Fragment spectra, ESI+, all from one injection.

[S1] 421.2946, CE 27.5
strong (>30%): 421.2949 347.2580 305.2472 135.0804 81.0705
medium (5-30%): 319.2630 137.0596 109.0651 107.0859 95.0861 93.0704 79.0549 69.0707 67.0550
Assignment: The ion is C25H41O5+.
Peak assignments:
- 421.2949: precursor
- 347.2580: C22H35O3+ (loss of C3H6O2)
- 319.2630: C21H35O2+ (loss of C4H6O3)
- 137.0596: C8H9O2+
- 135.0804: C9H11O+
- 109.0651: C7H9O+
- 107.0859: C8H11+
- 95.0861: C7H11+
- 93.0704: C7H9+
- 81.0705: C6H9+
- 79.0549: C6H7+
- 69.0707: C5H9+
- 67.0550: C5H7+

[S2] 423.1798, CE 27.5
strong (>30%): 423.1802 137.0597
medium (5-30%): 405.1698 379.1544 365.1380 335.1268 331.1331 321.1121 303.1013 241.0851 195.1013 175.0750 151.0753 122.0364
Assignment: The ion is C25H27O6+.
Peak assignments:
- 423.1802: precursor
- 405.1698: C25H25O5+ (loss of H2O)
- 379.1544: C23H23O5+ (loss of C2H4O)
- 365.1380: C22H21O5+ (loss of C3H6O)
- 331.1331: C22H19O3+ (loss of C3H8O3)
- 321.1121: C20H17O4+ (loss of C5H10O2)
- 303.1013: C20H15O3+ (loss of C5H12O3)
- 195.1013: C11H15O3+
- 175.0750: C11H11O2+
- 151.0753: C9H11O2+
- 137.0597: C8H9O2+
- 122.0364: C7H6O2+•

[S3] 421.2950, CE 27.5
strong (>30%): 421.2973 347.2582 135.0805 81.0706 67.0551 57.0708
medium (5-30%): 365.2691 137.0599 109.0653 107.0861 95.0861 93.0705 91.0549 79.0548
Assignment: The ion is C25H41O5+.
Peak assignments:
- 421.2973: precursor
- 365.2691: C22H37O4+ (loss of C3H4O)
- 347.2582: C22H35O3+ (loss of C3H6O2)
- 137.0599: C8H9O2+
- 135.0805: C9H11O+
- 109.0653: C7H9O+
- 107.0861: C8H11+
- 95.0861: C7H11+
- 93.0705: C7H9+
- 91.0549: C7H7+
- 81.0706: C6H9+
- 79.0548: C6H7+
- 67.0551: C5H7+
- 57.0708: C4H9+

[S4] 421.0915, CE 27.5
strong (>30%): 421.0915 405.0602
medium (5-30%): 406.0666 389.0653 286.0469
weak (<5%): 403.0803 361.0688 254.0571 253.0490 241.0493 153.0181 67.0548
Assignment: Unknown.

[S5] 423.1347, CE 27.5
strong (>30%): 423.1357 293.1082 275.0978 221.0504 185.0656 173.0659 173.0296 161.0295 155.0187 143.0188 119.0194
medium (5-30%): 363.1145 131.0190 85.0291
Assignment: Formula only (level 4): C16H16F2N8O4, [M+H]+.
Peak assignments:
- 423.1357: precursor
- 293.1082: C11H11F2N8+ (loss of C5H6O4)
- 131.0190: C5H3F2NO+•
- 85.0291: C4H5O2+

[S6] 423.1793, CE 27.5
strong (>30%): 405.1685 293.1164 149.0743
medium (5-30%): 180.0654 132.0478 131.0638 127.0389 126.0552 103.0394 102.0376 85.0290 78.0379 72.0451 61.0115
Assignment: C17H31N2O8S+; most likely C17H30N2O8S as [M+H]+. No structure assigned.
Peak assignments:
- 293.1164: C11H21N2O5S+ (loss of C6H10O3)
- 180.0654: C9H10NO3+
- 149.0743: C5H13N2OS+
- 132.0478: C5H10NOS+
- 131.0638: C5H11N2S+
- 127.0389: C6H7O3+
- 126.0552: C6H8NO2+
- 103.0394: C4H7O3+
- 102.0376: C4H8NS+
- 85.0290: C4H5O2+
- 78.0379: C2H8NS+
- 72.0451: C3H6NO+
- 61.0115: C2H5S+
Possible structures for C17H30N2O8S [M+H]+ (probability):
- 0.11 CC(C)(CO)C(O)C(=O)NCCC(=O)NCCSC(=O)CC(O)CCC(=O)O
- 0.05 CC(O)(CC(=O)O)CC(=O)SCCNC(=O)CCNC(=O)C(O)C(C)(C)CO (in silico)
- 0.84 other

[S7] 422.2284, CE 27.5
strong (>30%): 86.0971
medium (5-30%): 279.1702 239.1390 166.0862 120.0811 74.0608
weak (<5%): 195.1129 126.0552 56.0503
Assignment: Level 3: related to the [M+H]+ ion of 2-[(2R)-2-[(2R)-2-formamido-4-(methylsulfanyl)butanamido]-4-methylpentanamido]-3-phenylpropanoic acid, CSCCC(NC=O)C(=O)NC(CC(C)C)C(=O)NC(Cc1ccccc1)C(=O)O, with +O -S (-15.9772 Da). Likely C21H31N3O6, observed as [M+H]+. Treat the relationship as a lead only.
Peak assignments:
- 279.1702: C15H23N2O3+ (loss of C6H9NO3)
- 239.1390: C12H19N2O3+ (loss of C9H13NO3)
- 166.0862: C9H12NO2+
- 120.0811: C8H10N+
- 86.0971: C5H12N+
- 56.0503: C3H6N+

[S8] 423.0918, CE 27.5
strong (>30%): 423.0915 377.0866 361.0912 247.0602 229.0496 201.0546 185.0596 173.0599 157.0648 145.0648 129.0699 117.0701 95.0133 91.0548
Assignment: The ion is C19H19O11+.
Peak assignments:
- 423.0915: precursor
- 377.0866: C18H17O9+ (loss of CH2O2)
- 247.0602: C13H11O5+ (loss of C6H8O6)
- 229.0496: C13H9O4+ (loss of C6H10O7)
- 201.0546: C12H9O3+
- 185.0596: C12H9O2+
- 173.0599: C11H9O2+
- 157.0648: C11H9O+
- 145.0648: C10H9O+
- 129.0699: C10H9+
- 117.0701: C9H9+
- 95.0133: C5H3O2+
- 91.0548: C7H7+

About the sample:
Study organism: Lonicera japonica
Instrument: Q Exactive
Data set: Reference metabolome of Lonicera japonica, several tissues, redundant spectra removed
